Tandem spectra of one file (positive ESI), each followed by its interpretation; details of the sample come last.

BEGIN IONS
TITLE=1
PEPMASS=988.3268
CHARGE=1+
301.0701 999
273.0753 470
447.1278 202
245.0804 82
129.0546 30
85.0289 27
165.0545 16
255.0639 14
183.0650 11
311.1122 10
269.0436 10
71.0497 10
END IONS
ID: No annotation. It comes off at 224 s.

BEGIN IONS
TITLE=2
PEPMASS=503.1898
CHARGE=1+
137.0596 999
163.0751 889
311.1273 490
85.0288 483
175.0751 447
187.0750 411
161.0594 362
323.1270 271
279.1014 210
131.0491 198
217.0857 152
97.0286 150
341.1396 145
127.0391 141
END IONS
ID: The ion is C26H31O10+. It comes off at 231 s.
Peak assignments: 341.1396: C20H21O5+; 323.1270: C20H19O4+; 311.1273: C19H19O4+; 279.1014: C18H15O3+; 217.0857: C13H13O3+; 187.0750: C12H11O2+; 175.0751: C11H11O2+; 163.0751: C10H11O2+; 161.0594: C10H9O2+; 137.0596: C8H9O2+; 131.0491: C9H7O+; 127.0391: C6H7O3+; 97.0286: C5H5O2+; 85.0288: C4H5O2+

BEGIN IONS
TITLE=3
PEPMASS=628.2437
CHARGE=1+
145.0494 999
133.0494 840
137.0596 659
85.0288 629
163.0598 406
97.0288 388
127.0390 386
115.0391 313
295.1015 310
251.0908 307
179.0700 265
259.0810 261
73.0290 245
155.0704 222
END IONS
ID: C25H42NO17+; most likely C25H38O17 as [M+NH4]+. No structure assigned. It comes off at 184 s.
Peak assignments: 295.1015: C11H19O9+; 259.0810: C11H15O7+; 251.0908: C13H15O5+; 179.0700: C10H11O3+; 163.0598: C6H11O5+; 155.0704: C8H11O3+; 145.0494: C6H9O4+; 137.0596: C8H9O2+; 133.0494: C5H9O4+; 127.0390: C6H7O3+; 115.0391: C5H7O3+; 97.0288: C5H5O2+; 85.0288: C4H5O2+; 73.0290: C3H5O2+

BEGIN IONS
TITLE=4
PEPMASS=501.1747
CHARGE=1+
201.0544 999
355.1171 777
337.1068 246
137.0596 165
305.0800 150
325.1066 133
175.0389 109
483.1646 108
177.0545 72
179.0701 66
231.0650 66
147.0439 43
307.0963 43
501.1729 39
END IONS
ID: The ion is C26H29O10+. It comes off at 248 s.
Peak assignments: 501.1729: C26H29O10+ precursor; 483.1646: C26H27O9+; 355.1171: C20H19O6+; 337.1068: C20H17O5+; 325.1066: C19H17O5+; 307.0963: C19H15O4+; 305.0800: C19H13O4+; 231.0650: C13H11O4+; 201.0544: C12H9O3+; 179.0701: C10H11O3+; 177.0545: C10H9O3+; 175.0389: C10H7O3+; 147.0439: C9H7O2+; 137.0596: C8H9O2+

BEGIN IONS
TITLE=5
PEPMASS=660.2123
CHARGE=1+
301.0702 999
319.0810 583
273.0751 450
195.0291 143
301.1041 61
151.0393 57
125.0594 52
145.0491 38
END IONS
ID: C28H38NO17+; most likely C28H34O17 as [M+NH4]+. No structure assigned. It comes off at 189 s.
Peak assignments: 319.0810: C16H15O7+; 301.0702: C16H13O6+; 273.0751: C15H13O5+; 195.0291: C9H7O5+; 151.0393: C8H7O3+; 125.0594: C7H9O2+

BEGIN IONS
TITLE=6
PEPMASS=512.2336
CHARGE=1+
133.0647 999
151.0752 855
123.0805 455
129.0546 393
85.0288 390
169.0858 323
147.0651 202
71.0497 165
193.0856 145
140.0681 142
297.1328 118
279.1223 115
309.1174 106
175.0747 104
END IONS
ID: C21H38NO13+; most likely C21H34O13 as [M+NH4]+. No structure assigned. Likely class: Prenol lipids. It comes off at 179 s.
Peak assignments: 309.1174: C12H21O9+; 279.1223: C15H19O5+; 193.0856: C11H13O3+; 175.0747: C11H11O2+; 169.0858: C9H13O3+; 151.0752: C9H11O2+; 147.0651: C6H11O4+; 133.0647: C9H9O+; 129.0546: C6H9O3+; 123.0805: C8H11O+; 85.0288: C4H5O2+; 71.0497: C4H7O+

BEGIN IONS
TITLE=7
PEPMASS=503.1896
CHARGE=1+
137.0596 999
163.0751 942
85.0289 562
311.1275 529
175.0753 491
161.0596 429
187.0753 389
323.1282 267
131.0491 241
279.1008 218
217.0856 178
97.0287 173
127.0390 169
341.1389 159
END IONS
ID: The ion is C26H31O10+. It comes off at 232 s.
Peak assignments: 341.1389: C20H21O5+; 323.1282: C20H19O4+; 311.1275: C19H19O4+; 279.1008: C18H15O3+; 217.0856: C13H13O3+; 187.0753: C12H11O2+; 175.0753: C11H11O2+; 163.0751: C10H11O2+; 161.0596: C10H9O2+; 137.0596: C8H9O2+; 131.0491: C9H7O+; 127.0390: C6H7O3+; 97.0287: C5H5O2+; 85.0289: C4H5O2+

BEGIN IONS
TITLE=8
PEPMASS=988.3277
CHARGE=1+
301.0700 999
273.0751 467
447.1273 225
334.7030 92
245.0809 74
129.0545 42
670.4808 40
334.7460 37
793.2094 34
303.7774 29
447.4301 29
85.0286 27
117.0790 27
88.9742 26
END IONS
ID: No annotation. It comes off at 192 s.

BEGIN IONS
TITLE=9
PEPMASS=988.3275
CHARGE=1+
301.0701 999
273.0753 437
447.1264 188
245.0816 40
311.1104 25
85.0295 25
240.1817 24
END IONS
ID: No annotation. It comes off at 207 s.

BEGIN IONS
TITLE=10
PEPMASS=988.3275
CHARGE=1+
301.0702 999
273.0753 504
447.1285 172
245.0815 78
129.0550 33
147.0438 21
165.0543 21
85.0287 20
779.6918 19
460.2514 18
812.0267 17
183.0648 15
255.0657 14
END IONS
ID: Unknown. It comes off at 203 s.

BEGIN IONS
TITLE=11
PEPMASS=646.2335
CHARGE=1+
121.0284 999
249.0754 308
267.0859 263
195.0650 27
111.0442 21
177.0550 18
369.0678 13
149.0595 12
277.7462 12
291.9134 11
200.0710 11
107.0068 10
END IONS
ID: C28H40NO16+; most likely C28H36O16 as [M+NH4]+. No structure assigned. It comes off at 213 s.
Peak assignments: 267.0859: C13H15O6+; 249.0754: C13H13O5+; 121.0284: C7H5O2+

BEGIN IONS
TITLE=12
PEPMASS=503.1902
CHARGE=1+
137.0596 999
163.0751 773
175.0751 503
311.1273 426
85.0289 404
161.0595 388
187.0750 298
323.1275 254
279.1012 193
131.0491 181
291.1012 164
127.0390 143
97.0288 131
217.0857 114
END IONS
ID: The ion is C26H31O10+. It comes off at 244 s.
Peak assignments: 323.1275: C20H19O4+; 311.1273: C19H19O4+; 291.1012: C19H15O3+; 279.1012: C18H15O3+; 217.0857: C13H13O3+; 187.0750: C12H11O2+; 175.0751: C11H11O2+; 163.0751: C10H11O2+; 161.0595: C10H9O2+; 137.0596: C8H9O2+; 131.0491: C9H7O+; 127.0390: C6H7O3+; 97.0288: C5H5O2+; 85.0289: C4H5O2+

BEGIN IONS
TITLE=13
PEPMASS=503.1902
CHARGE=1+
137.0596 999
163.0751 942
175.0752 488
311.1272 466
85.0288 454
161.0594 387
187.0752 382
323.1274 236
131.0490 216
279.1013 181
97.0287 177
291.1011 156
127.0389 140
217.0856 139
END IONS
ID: The ion is C26H31O10+. It comes off at 246 s.
Peak assignments: 323.1274: C20H19O4+; 311.1272: C19H19O4+; 291.1011: C19H15O3+; 279.1013: C18H15O3+; 217.0856: C13H13O3+; 187.0752: C12H11O2+; 175.0752: C11H11O2+; 163.0751: C10H11O2+; 161.0594: C10H9O2+; 137.0596: C8H9O2+; 131.0490: C9H7O+; 127.0389: C6H7O3+; 97.0287: C5H5O2+; 85.0288: C4H5O2+

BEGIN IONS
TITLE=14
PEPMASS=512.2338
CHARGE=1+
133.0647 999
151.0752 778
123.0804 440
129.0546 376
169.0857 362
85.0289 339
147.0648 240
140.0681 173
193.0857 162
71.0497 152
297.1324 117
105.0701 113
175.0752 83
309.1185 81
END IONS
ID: C21H38NO13+; most likely C21H34O13 as [M+NH4]+. No structure assigned. Likely class: Prenol lipids. It comes off at 177 s.
Peak assignments: 309.1185: C12H21O9+; 193.0857: C11H13O3+; 175.0752: C11H11O2+; 169.0857: C9H13O3+; 151.0752: C9H11O2+; 147.0648: C6H11O4+; 133.0647: C9H9O+; 129.0546: C6H9O3+; 123.0804: C8H11O+; 105.0701: C8H9+; 85.0289: C4H5O2+; 71.0497: C4H7O+

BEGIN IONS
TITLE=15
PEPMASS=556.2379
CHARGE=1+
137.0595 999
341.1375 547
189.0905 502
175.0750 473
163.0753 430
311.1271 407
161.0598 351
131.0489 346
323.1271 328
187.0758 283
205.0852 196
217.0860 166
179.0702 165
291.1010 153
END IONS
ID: C26H34O12, [M+NH4]+: COc1cc(C(O)C2COC(c3ccc(OC4OC(CO)C(O)C(O)C4O)c(OC)c3)C2CO)ccc1O or an isomer (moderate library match). Alternative with the same formula: COc1ccc(C(OC2OC(CO)C(O)C(O)C2O)C(CO)Oc2ccc(C=CCO)cc2OC)cc1O. It comes off at 209 s.
Peak assignments: 291.1010: C19H15O3+; 217.0860: C13H13O3+; 205.0852: C12H13O3+; 189.0905: C12H13O2+; 187.0758: C12H11O2+; 175.0750: C11H11O2+; 163.0753: C10H11O2+; 137.0595: C8H9O2+

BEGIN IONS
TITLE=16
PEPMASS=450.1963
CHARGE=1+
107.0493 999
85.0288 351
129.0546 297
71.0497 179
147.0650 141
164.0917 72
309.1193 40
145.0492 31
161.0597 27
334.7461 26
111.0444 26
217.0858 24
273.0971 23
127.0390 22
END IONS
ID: C19H32NO11+; most likely C19H28O11 as [M+NH4]+. No structure assigned. Likely class: Organooxygen compounds. It comes off at 193 s.
Peak assignments: 309.1193: C12H21O9+; 164.0917: C6H14NO4+; 147.0650: C6H11O4+; 129.0546: C6H9O3+; 107.0493: C7H7O+; 85.0288: C4H5O2+; 71.0497: C4H7O+

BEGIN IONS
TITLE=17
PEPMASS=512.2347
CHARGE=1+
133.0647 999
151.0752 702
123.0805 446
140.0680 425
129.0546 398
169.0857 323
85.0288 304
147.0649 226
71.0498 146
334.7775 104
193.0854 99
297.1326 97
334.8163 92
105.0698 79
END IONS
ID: C21H38NO13+; most likely C21H34O13 as [M+NH4]+. No structure assigned. It comes off at 176 s.
Peak assignments: 193.0854: C11H13O3+; 169.0857: C9H13O3+; 151.0752: C9H11O2+; 147.0649: C6H11O4+; 133.0647: C9H9O+; 129.0546: C6H9O3+; 123.0805: C8H11O+; 105.0698: C8H9+; 85.0288: C4H5O2+; 71.0498: C4H7O+

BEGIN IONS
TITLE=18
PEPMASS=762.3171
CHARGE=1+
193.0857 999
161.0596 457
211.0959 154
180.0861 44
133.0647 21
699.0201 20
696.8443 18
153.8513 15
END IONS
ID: C34H52NO18+; most likely C34H48O18 as [M+NH4]+. No structure assigned. It comes off at 211 s.
Peak assignments: 211.0959: C11H15O4+; 193.0857: C11H13O3+; 180.0861: C6H14NO5+; 161.0596: C10H9O2+

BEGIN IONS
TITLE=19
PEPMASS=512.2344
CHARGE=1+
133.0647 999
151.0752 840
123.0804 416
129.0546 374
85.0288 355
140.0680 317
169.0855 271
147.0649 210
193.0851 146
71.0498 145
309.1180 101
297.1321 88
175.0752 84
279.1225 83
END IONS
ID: C21H38NO13+; most likely C21H34O13 as [M+NH4]+. No structure assigned. Likely class: Prenol lipids. It comes off at 177 s.
Peak assignments: 309.1180: C12H21O9+; 279.1225: C15H19O5+; 193.0851: C11H13O3+; 175.0752: C11H11O2+; 169.0855: C9H13O3+; 151.0752: C9H11O2+; 147.0649: C6H11O4+; 133.0647: C9H9O+; 129.0546: C6H9O3+; 123.0804: C8H11O+; 85.0288: C4H5O2+; 71.0498: C4H7O+

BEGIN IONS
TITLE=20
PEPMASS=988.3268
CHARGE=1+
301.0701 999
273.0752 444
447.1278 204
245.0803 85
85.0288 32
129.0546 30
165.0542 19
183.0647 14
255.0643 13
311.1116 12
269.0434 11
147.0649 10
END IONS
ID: No confident match or formula. It comes off at 225 s.

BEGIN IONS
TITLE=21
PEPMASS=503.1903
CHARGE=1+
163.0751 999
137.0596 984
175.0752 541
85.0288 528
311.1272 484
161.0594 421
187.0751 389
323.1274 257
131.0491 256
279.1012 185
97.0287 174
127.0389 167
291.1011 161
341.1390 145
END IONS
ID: The ion is C26H31O10+. It comes off at 245 s.
Peak assignments: 341.1390: C20H21O5+; 323.1274: C20H19O4+; 311.1272: C19H19O4+; 291.1011: C19H15O3+; 279.1012: C18H15O3+; 187.0751: C12H11O2+; 175.0752: C11H11O2+; 163.0751: C10H11O2+; 161.0594: C10H9O2+; 137.0596: C8H9O2+; 131.0491: C9H7O+; 127.0389: C6H7O3+; 97.0287: C5H5O2+; 85.0288: C4H5O2+

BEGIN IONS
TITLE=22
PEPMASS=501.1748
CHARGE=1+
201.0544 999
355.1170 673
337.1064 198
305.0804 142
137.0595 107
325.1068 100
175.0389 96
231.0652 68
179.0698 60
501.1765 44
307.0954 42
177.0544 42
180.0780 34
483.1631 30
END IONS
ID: The ion is C26H29O10+. It comes off at 247 s.
Peak assignments: 501.1765: C26H29O10+ precursor; 355.1170: C20H19O6+; 337.1064: C20H17O5+; 325.1068: C19H17O5+; 307.0954: C19H15O4+; 305.0804: C19H13O4+; 231.0652: C13H11O4+; 201.0544: C12H9O3+; 179.0698: C10H11O3+; 177.0544: C10H9O3+; 175.0389: C10H7O3+; 137.0595: C8H9O2+

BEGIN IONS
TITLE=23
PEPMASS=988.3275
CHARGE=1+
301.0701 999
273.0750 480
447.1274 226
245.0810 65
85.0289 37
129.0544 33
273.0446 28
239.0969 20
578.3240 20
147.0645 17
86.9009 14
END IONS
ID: Unknown. It comes off at 196 s.

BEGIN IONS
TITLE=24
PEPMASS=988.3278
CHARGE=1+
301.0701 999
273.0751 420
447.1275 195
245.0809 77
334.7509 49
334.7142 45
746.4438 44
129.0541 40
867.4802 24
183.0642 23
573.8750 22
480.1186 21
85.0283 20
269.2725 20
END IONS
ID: No annotation. It comes off at 194 s.

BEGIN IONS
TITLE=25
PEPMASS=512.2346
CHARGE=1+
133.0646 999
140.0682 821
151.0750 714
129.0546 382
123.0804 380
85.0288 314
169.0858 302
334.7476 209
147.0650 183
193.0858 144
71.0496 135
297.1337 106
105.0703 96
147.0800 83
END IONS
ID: C21H38NO13+; most likely C21H34O13 as [M+NH4]+. No structure assigned. Likely class: Prenol lipids. It comes off at 181 s.
Peak assignments: 193.0858: C11H13O3+; 169.0858: C9H13O3+; 151.0750: C9H11O2+; 147.0800: C10H11O+; 147.0650: C6H11O4+; 133.0646: C9H9O+; 129.0546: C6H9O3+; 123.0804: C8H11O+; 105.0703: C8H9+; 85.0288: C4H5O2+; 71.0496: C4H7O+

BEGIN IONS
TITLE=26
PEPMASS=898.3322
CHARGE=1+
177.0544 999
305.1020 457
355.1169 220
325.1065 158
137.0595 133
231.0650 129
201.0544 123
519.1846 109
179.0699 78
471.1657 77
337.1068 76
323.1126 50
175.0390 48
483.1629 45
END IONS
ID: Unassigned. It comes off at 248 s.

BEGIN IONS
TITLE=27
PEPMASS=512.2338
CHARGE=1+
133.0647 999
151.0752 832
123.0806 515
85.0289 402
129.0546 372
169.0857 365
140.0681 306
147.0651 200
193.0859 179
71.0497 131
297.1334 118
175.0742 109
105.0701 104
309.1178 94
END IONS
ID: C21H38NO13+; most likely C21H34O13 as [M+NH4]+. No structure assigned. Likely class: Prenol lipids. It comes off at 180 s.
Peak assignments: 309.1178: C12H21O9+; 193.0859: C11H13O3+; 169.0857: C9H13O3+; 151.0752: C9H11O2+; 147.0651: C6H11O4+; 133.0647: C9H9O+; 129.0546: C6H9O3+; 123.0806: C8H11O+; 105.0701: C8H9+; 85.0289: C4H5O2+; 71.0497: C4H7O+

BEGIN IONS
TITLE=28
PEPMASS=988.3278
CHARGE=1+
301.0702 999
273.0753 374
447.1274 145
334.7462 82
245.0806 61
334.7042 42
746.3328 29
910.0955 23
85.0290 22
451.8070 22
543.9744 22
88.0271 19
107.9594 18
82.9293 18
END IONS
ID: Unknown. It comes off at 193 s.

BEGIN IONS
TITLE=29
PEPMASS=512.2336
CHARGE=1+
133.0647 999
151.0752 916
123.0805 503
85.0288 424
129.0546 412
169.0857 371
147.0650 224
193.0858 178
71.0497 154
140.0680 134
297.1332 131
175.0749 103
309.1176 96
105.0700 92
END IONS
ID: C21H38NO13+; most likely C21H34O13 as [M+NH4]+. No structure assigned. Likely class: Prenol lipids. It comes off at 178 s.
Peak assignments: 309.1176: C12H21O9+; 193.0858: C11H13O3+; 175.0749: C11H11O2+; 169.0857: C9H13O3+; 151.0752: C9H11O2+; 147.0650: C6H11O4+; 133.0647: C9H9O+; 129.0546: C6H9O3+; 123.0805: C8H11O+; 105.0700: C8H9+; 85.0288: C4H5O2+; 71.0497: C4H7O+

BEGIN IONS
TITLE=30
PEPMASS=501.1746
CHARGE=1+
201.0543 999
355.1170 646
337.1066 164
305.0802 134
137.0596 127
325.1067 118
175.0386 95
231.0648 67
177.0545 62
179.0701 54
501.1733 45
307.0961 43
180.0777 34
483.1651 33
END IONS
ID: The ion is C26H29O10+. It comes off at 250 s.
Peak assignments: 501.1733: C26H29O10+ precursor; 355.1170: C20H19O6+; 337.1066: C20H17O5+; 325.1067: C19H17O5+; 307.0961: C19H15O4+; 305.0802: C19H13O4+; 231.0648: C13H11O4+; 201.0543: C12H9O3+; 179.0701: C10H11O3+; 177.0545: C10H9O3+; 175.0386: C10H7O3+; 137.0596: C8H9O2+

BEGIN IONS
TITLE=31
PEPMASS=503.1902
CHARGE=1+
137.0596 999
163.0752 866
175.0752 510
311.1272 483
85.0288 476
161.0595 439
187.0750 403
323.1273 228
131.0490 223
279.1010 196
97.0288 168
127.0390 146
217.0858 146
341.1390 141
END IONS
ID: The ion is C26H31O10+. It comes off at 236 s.
Peak assignments: 341.1390: C20H21O5+; 323.1273: C20H19O4+; 311.1272: C19H19O4+; 279.1010: C18H15O3+; 217.0858: C13H13O3+; 187.0750: C12H11O2+; 175.0752: C11H11O2+; 163.0752: C10H11O2+; 161.0595: C10H9O2+; 137.0596: C8H9O2+; 131.0490: C9H7O+; 127.0390: C6H7O3+; 97.0288: C5H5O2+; 85.0288: C4H5O2+

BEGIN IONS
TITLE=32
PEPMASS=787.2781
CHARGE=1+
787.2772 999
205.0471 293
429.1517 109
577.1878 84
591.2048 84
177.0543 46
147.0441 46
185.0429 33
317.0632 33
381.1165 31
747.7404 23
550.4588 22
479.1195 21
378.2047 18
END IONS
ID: C37H48NaO17+; most likely C37H48O17 as [M+Na]+. No structure assigned. It comes off at 248 s.
Peak assignments: 787.2772: C37H48NaO17+ precursor; 577.1878: C26H34NaO13+; 479.1195: C22H23O12+; 429.1517: C21H26NaO8+; 317.0632: C14H14NaO7+; 205.0471: C9H10NaO4+; 185.0429: C6H10NaO5+; 177.0543: C10H9O3+; 147.0441: C9H7O2+

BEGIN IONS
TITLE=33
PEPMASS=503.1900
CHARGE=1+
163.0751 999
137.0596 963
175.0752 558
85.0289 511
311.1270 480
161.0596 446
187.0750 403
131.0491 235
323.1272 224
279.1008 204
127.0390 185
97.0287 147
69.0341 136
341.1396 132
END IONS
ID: The ion is C26H31O10+. It comes off at 233 s.
Peak assignments: 341.1396: C20H21O5+; 323.1272: C20H19O4+; 311.1270: C19H19O4+; 279.1008: C18H15O3+; 187.0750: C12H11O2+; 175.0752: C11H11O2+; 163.0751: C10H11O2+; 161.0596: C10H9O2+; 137.0596: C8H9O2+; 131.0491: C9H7O+; 127.0390: C6H7O3+; 97.0287: C5H5O2+; 85.0289: C4H5O2+; 69.0341: C4H5O+

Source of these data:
Organism or sample type: Veronicastrum virginicum
Mass spectrometer: Orbitrap Fusion
Material: stem
Setting: botanical garden, adult live plants
Data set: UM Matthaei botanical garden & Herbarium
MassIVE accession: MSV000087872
